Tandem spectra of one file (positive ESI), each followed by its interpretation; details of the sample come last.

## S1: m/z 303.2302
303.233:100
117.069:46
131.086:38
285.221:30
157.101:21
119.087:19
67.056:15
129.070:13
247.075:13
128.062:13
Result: Ion formula C20H31O2+; adduct and structure open. Confidence 0.99. It comes off at 50 s.
Peaks:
67.056: C5H7+
117.069: C9H9+
119.087: C9H11+
129.070: C10H9+
131.086: C10H11+
157.101: C12H13+
285.221: C20H29O+ (H2O lost)
303.233: C20H31O2+ (precursor)

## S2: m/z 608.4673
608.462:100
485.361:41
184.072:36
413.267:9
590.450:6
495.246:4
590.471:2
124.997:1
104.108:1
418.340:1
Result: LPC 24:0, C32H66NO7P, [M+H]+; lysophosphatidylcholine by its class-specific fragments. Branching and the place of the chain on the backbone are not determined. It comes off at 306 s.
Peaks:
184.072: C5H15NO4P+
413.267: C19H42O7P+
485.361: C24H54O7P+
590.450: C32H65NO6P+ (H2O lost)
608.462: C32H67NO7P+ (precursor)

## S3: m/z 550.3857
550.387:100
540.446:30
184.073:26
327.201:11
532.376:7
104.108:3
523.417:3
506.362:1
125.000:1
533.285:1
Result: Lipid: LPC 20:1 (C28H56NO7P, [M+H]+). It comes off at 147 s.
Peaks:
104.108: C5H14NO+
125.000: C2H6O4P+
184.073: C5H15NO4P+
506.362: C26H53NO6P+ (C2H4O lost)
532.376: C28H55NO6P+ (H2O lost)
550.387: C28H57NO7P+ (precursor)

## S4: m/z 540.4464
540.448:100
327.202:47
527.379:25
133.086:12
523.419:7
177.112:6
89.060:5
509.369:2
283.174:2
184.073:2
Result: C28H62NO8+; most likely C28H58O8 as [M+NH4]+. No structure assigned. Confidence 0.92. It comes off at 147 s.
Structure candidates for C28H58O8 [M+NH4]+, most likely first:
CCCCCCCCCCCCCCOCCOCCOCCOCCOCCOCCOCCO: 21%
CCCCCCCCCCCCC(C)OCCOCCOCCOCCOCCOCCOCCO (in silico): 5%
other: 74%
Peaks:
283.174: C12H27O7+
327.202: C14H31O8+
523.419: C28H59O8+ (NH3 lost)
540.448: C28H62NO8+ (precursor)

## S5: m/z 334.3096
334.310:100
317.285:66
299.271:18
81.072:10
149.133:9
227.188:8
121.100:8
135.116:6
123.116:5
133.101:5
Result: Ion formula C22H40NO+; adduct and structure open. Confidence 0.99. It comes off at 200 s.
Peaks:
121.100: C9H13+
123.116: C9H15+
133.101: C10H13+
135.116: C10H15+
149.133: C11H17+
299.271: C22H35+ (H2O + NH3 lost)
317.285: C22H37O+ (NH3 lost)
334.310: C22H40NO+ (precursor)

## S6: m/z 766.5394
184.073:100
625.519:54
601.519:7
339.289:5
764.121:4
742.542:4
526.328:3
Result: Ion formula C43H77NO8P+; adduct and structure open. Likely class: Glycerophospholipids. Confidence 1.00. It comes off at 395 s.
Peaks:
184.073: C5H15NO4P+
339.289: C21H39O3+
601.519: C39H69O4+
625.519: C41H69O4+

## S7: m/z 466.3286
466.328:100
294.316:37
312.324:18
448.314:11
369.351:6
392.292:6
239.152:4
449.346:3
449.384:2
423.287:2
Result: C23H49NO6P+; most likely C23H48NO6P as [M+H]+. No structure assigned. Confidence 0.95. It comes off at 177 s.
Peaks:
294.316: C20H40N+
312.324: C20H42NO+
392.292: C20H43NO4P+ (C3H6O2 lost)
423.287: C21H44O6P+ (C2H5N lost)
466.328: C23H49NO6P+ (precursor)

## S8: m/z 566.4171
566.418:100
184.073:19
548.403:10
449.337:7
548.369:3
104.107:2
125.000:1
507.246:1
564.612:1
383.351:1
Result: Lipid: LPC 21:0 (C29H60NO7P, [M+H]+). Branching and the place of the chain on the backbone are not determined. It comes off at 232 s.
Peaks:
104.107: C5H14NO+
125.000: C2H6O4P+
184.073: C5H15NO4P+
383.351: C24H47O3+
449.337: C24H50O5P+
548.403: C29H59NO6P+ (H2O lost)
566.418: C29H61NO7P+ (precursor)

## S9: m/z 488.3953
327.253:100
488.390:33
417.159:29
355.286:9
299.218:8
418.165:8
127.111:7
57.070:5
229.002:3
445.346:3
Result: Ion formula probably C27H54NO6+. It comes off at 314 s.
Peaks:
57.070: C4H9+
127.111: C8H15O+
327.253: C19H35O4+
355.286: C21H39O4+
488.390: C27H54NO6+ (precursor)

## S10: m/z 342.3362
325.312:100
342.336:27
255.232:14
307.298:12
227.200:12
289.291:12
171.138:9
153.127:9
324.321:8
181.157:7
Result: Ion formula C21H44NO2+; adduct and structure open. Confidence 0.95. It comes off at 247 s.
Peaks:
153.127: C10H17O+
171.138: C10H19O2+
227.200: C14H27O2+
255.232: C16H31O2+ (C5H13N lost)
289.291: C21H37+ (2 H2O + NH3 lost)
307.298: C21H39O+ (H2O + NH3 lost)
325.312: C21H41O2+ (NH3 lost)
342.336: C21H44NO2+ (precursor)

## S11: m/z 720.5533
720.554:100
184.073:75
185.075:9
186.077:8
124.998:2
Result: PC 31:0, C39H78NO8P, [M+H]+; phosphatidylcholine by its class-specific fragments. It comes off at 378 s.
Peaks:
184.073: C5H15NO4P+
720.554: C39H79NO8P+ (precursor)

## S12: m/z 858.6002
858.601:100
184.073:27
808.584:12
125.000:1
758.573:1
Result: PC 42:8, C50H84NO8P, [M+H]+; phosphatidylcholine by its class-specific fragments. It comes off at 386 s.
Peaks:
184.073: C5H15NO4P+
808.584: C46H83NO8P+ (C4H2 lost)
858.601: C50H85NO8P+ (precursor)

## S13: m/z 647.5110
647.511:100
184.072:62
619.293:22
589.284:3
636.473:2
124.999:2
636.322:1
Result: SM 30:1;O2, C35H71N2O6P, [M+H]+; sphingomyelin by its class-specific fragments. Sum composition; the individual chains are not resolved. It comes off at 263 s.
Peaks:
184.072: C5H15NO4P+
647.511: C35H72N2O6P+ (precursor)

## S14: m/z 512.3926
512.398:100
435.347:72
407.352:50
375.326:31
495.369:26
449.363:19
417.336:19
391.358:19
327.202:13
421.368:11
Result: C29H54NO6+; most likely C29H50O6 as [M+NH4]+. No structure assigned. Confidence 0.95. It comes off at 299 s.
Peaks:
375.326: C25H43O2+
391.358: C26H47O2+
407.352: C26H47O3+
417.336: C27H45O3+ (C2H9NO3 lost)
421.368: C27H49O3+ (C2H5NO3 lost)
435.347: C27H47O4+ (C2H7NO2 lost)
449.363: C28H49O4+ (CH5NO2 lost)
495.369: C29H51O6+ (NH3 lost)
512.398: C29H54NO6+ (precursor)

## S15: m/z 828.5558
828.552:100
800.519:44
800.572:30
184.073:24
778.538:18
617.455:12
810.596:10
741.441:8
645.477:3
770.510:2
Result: PC 40:9, C48H78NO8P, [M+H]+; phosphatidylcholine by its class-specific fragments. It comes off at 332 s.
Peaks:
184.073: C5H15NO4P+
770.510: C45H73NO7P+ (C3H6O lost)
778.538: C44H77NO8P+ (C4H2 lost)
800.519: C46H75NO8P+ (C2H4 lost)
828.552: C48H79NO8P+ (precursor)

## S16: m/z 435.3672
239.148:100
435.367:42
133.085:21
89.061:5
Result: C24H51O6+; most likely C24H50O6 as [M+H]+. No structure assigned. Confidence 0.99. It comes off at 154 s.
Structure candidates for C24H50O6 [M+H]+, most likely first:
CCCCCCCCCCCCCCOCCOCCOCCOCCOCCO: 44%
CCCCCCCCCCCCC(C)OCCOCCOCCOCCOCCO (in silico): 5%
other: 51%
Peaks:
239.148: C10H23O6+
435.367: C24H51O6+ (precursor)

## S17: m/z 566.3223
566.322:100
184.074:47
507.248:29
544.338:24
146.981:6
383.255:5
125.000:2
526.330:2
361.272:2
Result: Ion formula C28H50NNaO7P+; adduct and structure open. Likely class: Glycerophospholipids. Confidence 0.97. It comes off at 69 s.
Peaks:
146.981: C2H5NaO4P+
507.248: C25H41NaO7P+ (C3H9N lost)
566.322: C28H50NNaO7P+ (precursor)

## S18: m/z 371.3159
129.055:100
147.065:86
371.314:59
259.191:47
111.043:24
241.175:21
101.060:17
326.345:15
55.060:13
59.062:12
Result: C22H43O4+; most likely C22H42O4 as [M+H]+. No structure assigned. Likely class: Fatty Acyls. Confidence 0.98. It comes off at 256 s.
Structure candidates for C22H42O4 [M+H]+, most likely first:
Di(2-ethylhexyl) adipate, CCCCC(CC)COC(=O)CCCCC(=O)OCC(CC)CCCC: 30%
Dioctyl adipate, CCCCCCCCOC(=O)CCCCC(=O)OCCCCCCCC: 12%
bis(6-methylheptyl) hexanedioate, CC(C)CCCCCOC(=O)CCCCC(=O)OCCCCCC(C)C: 4%
other: 54%
Peaks:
101.060: C5H9O2+
111.043: C6H7O2+
129.055: C6H9O3+
147.065: C6H11O4+
259.191: C14H27O4+
371.314: C22H43O4+ (precursor)

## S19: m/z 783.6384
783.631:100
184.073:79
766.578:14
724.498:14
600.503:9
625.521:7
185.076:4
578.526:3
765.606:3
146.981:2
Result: C45H88N2O6P+; most likely C45H87N2O6P as [M+H]+. No structure assigned. Likely class: Sphingolipids. Confidence 0.96. It comes off at 408 s.
Peaks:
184.073: C5H15NO4P+
578.526: C33H73NO4P+
783.631: C45H88N2O6P+ (precursor)

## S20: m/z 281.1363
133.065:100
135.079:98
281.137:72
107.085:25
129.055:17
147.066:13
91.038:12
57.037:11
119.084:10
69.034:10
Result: Ion formula C15H21O5+; adduct and structure open. Confidence 0.99. It comes off at 45 s.
Peaks:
69.034: C4H5O+
91.038: C3H7O3+
107.085: C8H11+
129.055: C6H9O3+
133.065: C9H9O+
135.079: C9H11O+
147.066: C6H11O4+
281.137: C15H21O5+ (precursor)

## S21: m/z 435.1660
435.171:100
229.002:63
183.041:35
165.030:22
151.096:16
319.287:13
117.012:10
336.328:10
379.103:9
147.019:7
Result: C19H33O7P2+; most likely C19H32O7P2 as [M+H]+. No structure assigned. Likely class: Benzene and substituted derivatives. Confidence 0.91. It comes off at 116 s.
Structure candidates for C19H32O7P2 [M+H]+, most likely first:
CC(C)(C)c1ccc(OP2OCC(CO)(COP(O)O)CO2)c(C(C)(C)C)c1 (in silico): 20%
other: 80%
Peaks:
147.019: C5H8O3P+
151.096: C6H15O4+
165.030: C5H10O4P+
229.002: C5H11O6P2+
379.103: C15H25O7P2+ (C4H8 lost)
435.171: C19H33O7P2+ (precursor)

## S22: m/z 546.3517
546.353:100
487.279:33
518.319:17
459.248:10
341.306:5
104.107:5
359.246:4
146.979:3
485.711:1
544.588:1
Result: C26H54NNaO7P+; most likely C26H54NO7P as [M+Na]+. No structure assigned. Likely class: Glycerophospholipids. Confidence 0.98. It comes off at 193 s.
Peaks:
104.107: C5H14NO+
341.306: C21H41O3+
459.248: C21H41NaO7P+ (C5H13N lost)
487.279: C23H45NaO7P+ (C3H9N lost)
518.319: C24H50NNaO7P+ (C2H4 lost)
546.353: C26H54NNaO7P+ (precursor)

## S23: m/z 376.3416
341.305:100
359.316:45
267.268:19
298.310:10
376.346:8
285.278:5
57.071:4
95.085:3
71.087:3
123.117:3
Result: C21H46NO4+; most likely C21H42O4 as [M+NH4]+. No structure assigned. Likely class: Glycerolipids. Confidence 0.99. It comes off at 223 s.
Peaks:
267.268: C18H35O+
285.278: C18H37O2+ (C3H9NO2 lost)
298.310: C19H40NO+ (C2H6O3 lost)
341.305: C21H41O3+ (H2O + NH3 lost)
359.316: C21H43O4+ (NH3 lost)
376.346: C21H46NO4+ (precursor)

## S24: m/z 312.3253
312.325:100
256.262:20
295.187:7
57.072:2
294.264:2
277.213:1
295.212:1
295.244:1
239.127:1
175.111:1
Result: C20H42NO+; most likely C20H41NO as [M+H]+. No structure assigned. Confidence 0.93. It comes off at 225 s.
Peaks:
256.262: C16H34NO+ (C4H8 lost)
312.325: C20H42NO+ (precursor)

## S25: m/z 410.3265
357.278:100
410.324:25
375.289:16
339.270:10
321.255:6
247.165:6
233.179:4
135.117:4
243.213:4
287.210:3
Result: ChenoDeoxyCholic acid, CC(CCC(=O)O)C1CCC2C3C(O)CC4CC(O)CCC4(C)C3CCC12C or a close isomer (C24H40O4, [M+NH4]+). Likely class: Steroids and steroid derivatives. Confidence 0.95. It comes off at 37 s.
Structure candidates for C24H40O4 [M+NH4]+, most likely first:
Deoxycholic acid, CC(CCC(=O)O)C1CCC2C3CCC4CC(O)CCC4(C)C3CC(O)C12C: 30%
ChenoDeoxyCholic acid, CC(CCC(=O)O)C1CCC2C3C(O)CC4CC(O)CCC4(C)C3CCC12C: 11%
Hyodeoxycholic acid, CC(CCC(=O)O)C1CCC2C3CC(O)C4CC(O)CCC4(C)C3CCC12C: 9%
11beta,12beta-Dihydroxy-5beta-cholan-24-oic Acid, CC(CCC(=O)O)C1CCC2C3CCC4CCCCC4(C)C3C(O)C(O)C12C: 5%
CC(CCC(=O)O)C1CCC2C3CCC4CC(O)CCC4(C)C3C(O)CC12C: 5%
other: 40%
Peaks:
321.255: C24H33+ (H11NO4 lost)
339.270: C24H35O+ (H9NO3 lost)
357.278: C24H37O2+ (2 H2O + NH3 lost)
375.289: C24H39O3+ (H2O + NH3 lost)
410.324: C24H44NO4+ (precursor)

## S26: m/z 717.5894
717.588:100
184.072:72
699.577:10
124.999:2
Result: Level 3: SM 35:1;O2 | C40H81N2O6P | [M+H]+. Sum composition; the individual chains are not resolved. It comes off at 350 s.
Peaks:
184.072: C5H15NO4P+
699.577: C40H80N2O5P+ (H2O lost)
717.588: C40H82N2O6P+ (precursor)

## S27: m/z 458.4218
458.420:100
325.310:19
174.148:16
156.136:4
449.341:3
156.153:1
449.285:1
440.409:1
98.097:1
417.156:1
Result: C27H56NO4+; most likely C27H55NO4 as [M+H]+. No structure assigned. Confidence 0.93. It comes off at 310 s.
Structure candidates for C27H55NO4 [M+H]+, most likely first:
CCCCCCCCCCCCCCCCCC(=O)OC(C)CN(CC(C)O)CC(C)O (in silico): 10%
other: 90%
Peaks:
98.097: C6H12N+
174.148: C9H20NO2+
325.310: C21H41O2+
440.409: C27H54NO3+ (H2O lost)
458.420: C27H56NO4+ (precursor)

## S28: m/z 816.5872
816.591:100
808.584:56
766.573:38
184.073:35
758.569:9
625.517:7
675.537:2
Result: [M+H]+ of PC O-40:8, C48H82NO7P (rule-based lipid annotation). Sum composition; the individual chains are not resolved. It comes off at 396 s.
Peaks:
184.073: C5H15NO4P+
766.573: C44H81NO7P+ (C4H2 lost)
816.591: C48H83NO7P+ (precursor)

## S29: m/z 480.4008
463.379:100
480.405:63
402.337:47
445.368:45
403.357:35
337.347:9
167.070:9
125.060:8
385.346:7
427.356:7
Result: Ion formula C29H54NO4+; adduct and structure open. Confidence 0.99. It comes off at 296 s.
Peaks:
125.060: C7H9O2+
167.070: C9H11O3+
337.347: C23H45O+
385.346: C27H45O+ (C2H9NO3 lost)
402.337: C26H44NO2+ (C3H10O2 lost)
403.357: C27H47O2+ (C2H7NO2 lost)
427.356: C29H47O2+ (2 H2O + NH3 lost)
445.368: C29H49O3+ (H2O + NH3 lost)
463.379: C29H51O4+ (NH3 lost)
480.405: C29H54NO4+ (precursor)

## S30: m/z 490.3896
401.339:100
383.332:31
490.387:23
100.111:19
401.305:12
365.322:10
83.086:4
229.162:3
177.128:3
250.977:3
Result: Ion formula C30H52NO4+; adduct and structure open. Confidence 0.99. It comes off at 228 s.
Peaks:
100.111: C6H14N+
365.322: C27H41+
383.332: C27H43O+
401.305: C26H41O3+ (C4H11NO lost)
401.339: C27H45O2+ (C3H7NO2 lost)
490.387: C30H52NO4+ (precursor)

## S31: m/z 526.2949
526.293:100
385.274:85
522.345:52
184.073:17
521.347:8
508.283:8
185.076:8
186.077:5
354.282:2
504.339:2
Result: Ion formula C27H45NO7P+; adduct and structure open. Likely class: Glycerophospholipids. Confidence 0.90. It comes off at 73 s.
Peaks:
184.073: C5H15NO4P+
385.274: C25H37O3+
508.283: C27H43NO6P+ (H2O lost)
526.293: C27H45NO7P+ (precursor)

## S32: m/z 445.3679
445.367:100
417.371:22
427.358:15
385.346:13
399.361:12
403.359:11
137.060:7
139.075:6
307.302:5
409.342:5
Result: Ion formula C29H49O3+; adduct and structure open. Likely class: Prenol lipids. Confidence 0.97. It comes off at 300 s.
Peaks:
137.060: C8H9O2+
139.075: C8H11O2+
307.302: C21H39O+
385.346: C27H45O+ (C2H4O2 lost)
399.361: C28H47O+ (CH2O2 lost)
403.359: C27H47O2+ (C2H2O lost)
417.371: C28H49O2+ (CO lost)
427.358: C29H47O2+ (H2O lost)
445.367: C29H49O3+ (precursor)

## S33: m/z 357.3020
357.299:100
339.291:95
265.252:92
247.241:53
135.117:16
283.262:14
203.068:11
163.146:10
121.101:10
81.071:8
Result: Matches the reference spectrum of MG 18:1: C21H40O4, ion [M+H]+. Double-bond position and branching are not determined. Belongs to monoacylglycerol. It comes off at 167 s.
Peaks:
81.071: C6H9+
121.101: C9H13+
135.117: C10H15+
247.241: C18H31+
265.252: C18H33O+ (C3H8O3 lost)
283.262: C18H35O2+ (C3H6O2 lost)
339.291: C21H39O3+ (H2O lost)
357.299: C21H41O4+ (precursor)

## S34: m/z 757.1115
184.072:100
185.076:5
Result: No confident match or formula. It comes off at 381 s.

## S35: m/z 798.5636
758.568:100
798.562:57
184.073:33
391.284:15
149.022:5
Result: C44H81NO9P+; most likely C44H80NO9P as [M+H]+. No structure assigned. Likely class: Glycerophospholipids. Confidence 0.91. It comes off at 334 s.
Peaks:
149.022: C8H5O3+
184.073: C5H15NO4P+
391.284: C24H39O4+
798.562: C44H81NO9P+ (precursor)

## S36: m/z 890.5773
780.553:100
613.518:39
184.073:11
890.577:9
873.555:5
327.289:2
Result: Ion formula C46H85NO13P+; adduct and structure open. Likely class: Glycerophospholipids. Confidence 0.95. It comes off at 337 s.
Peaks:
184.073: C5H15NO4P+
613.518: C40H69O4+
873.555: C46H82O13P+ (NH3 lost)
890.577: C46H85NO13P+ (precursor)

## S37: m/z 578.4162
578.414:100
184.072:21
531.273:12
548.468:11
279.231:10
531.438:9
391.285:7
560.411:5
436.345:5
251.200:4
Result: [M+H]+ of LPC 22:1, C30H60NO7P (rule-based lipid annotation). It comes off at 208 s.
Peaks:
184.072: C5H15NO4P+
251.200: C16H27O2+
279.231: C18H31O2+
560.411: C30H59NO6P+ (H2O lost)
578.414: C30H61NO7P+ (precursor)

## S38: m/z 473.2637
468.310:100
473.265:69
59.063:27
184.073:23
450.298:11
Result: Unassigned. It comes off at 63 s.

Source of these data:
Organism or sample type: Mus musculus
Preparation in this study: Plasma from 10-month-old offspring analysed by untargeted QTOF LC-MS; pooled plasma, experiment pool and lipid standard runs included.
Run details: treatment: maternal Western diet plus BPA; material: plasma; time: 10 months
Project: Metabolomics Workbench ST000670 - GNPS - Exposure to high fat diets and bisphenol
